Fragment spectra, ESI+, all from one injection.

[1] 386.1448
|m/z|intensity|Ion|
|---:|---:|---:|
|287.092|373|C16H15O5+|
|287.128|319||
|305.103|506|C16H17O6+|
|315.123|256||
|323.114|340||
|333.097|548|C17H17O7+|
|333.134|446||
|351.109|999|C17H19O8+|
|351.145|402||
|369.120|595||
ID: Ion C17H24NO9+, likely [M+NH4]+ of C17H20O9; structure open. Confidence 0.94. It comes off at 2.7 min.

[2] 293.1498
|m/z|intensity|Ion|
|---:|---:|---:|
|231.149|35|C14H19N2O+|
|233.129|25|C13H17N2O2+|
|247.108|36|C13H15N2O3+|
|247.144|56|C14H19N2O2+|
|249.160|25|C14H21N2O2+|
|261.125|53||
|275.103|74||
|275.139|184|C15H19N2O3+|
|276.125|30||
|293.151|999|C15H21N2O4+ (precursor)|
ID: Composition C15H21N2O4+; not identified further. Confidence 1.00. It comes off at 2.7 min.

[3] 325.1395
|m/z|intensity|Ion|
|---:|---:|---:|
|124.076|193|C7H10NO+|
|136.076|601|C8H10NO+|
|153.102|376|C8H13N2O+|
|218.118|214|C13H16NO2+|
|278.139|245||
|279.134|240|C14H19N2O4+|
|307.129|686|C15H19N2O5+|
|307.166|204||
|308.114|390||
|325.140|999|C15H21N2O6+ (precursor)|
ID: Composition C15H21N2O6+; not identified further. Confidence 0.99. It comes off at 2.7 min.

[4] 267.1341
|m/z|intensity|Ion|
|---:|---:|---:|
|85.029|180|C4H5O2+|
|87.044|112|C4H7O2+|
|89.060|135|C4H9O2+|
|103.039|384|C4H7O3+|
|129.055|305|C6H9O3+|
|231.114|81|C13H15N2O2+|
|249.088|85||
|249.125|315||
|250.107|216|C13H16NO4+|
|267.135|999|C13H19N2O4+ (precursor)|
ID: Composition C13H19N2O4+; not identified further. Confidence 0.94. It comes off at 2.7 min.

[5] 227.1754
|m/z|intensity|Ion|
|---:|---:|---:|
|83.086|39||
|100.112|999|C6H14N+|
|117.139|16||
|139.087|15||
|209.165|321|C12H21N2O+|
|227.175|449|C12H23N2O2+ (precursor)|
ID: Composition C12H23N2O2+; not identified further. Confidence 1.00. It comes off at 2.7 min.

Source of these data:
Source given for the study: Ocean Environmental Samples
Instrument: Q Exactive
Method: Q Exactive
Data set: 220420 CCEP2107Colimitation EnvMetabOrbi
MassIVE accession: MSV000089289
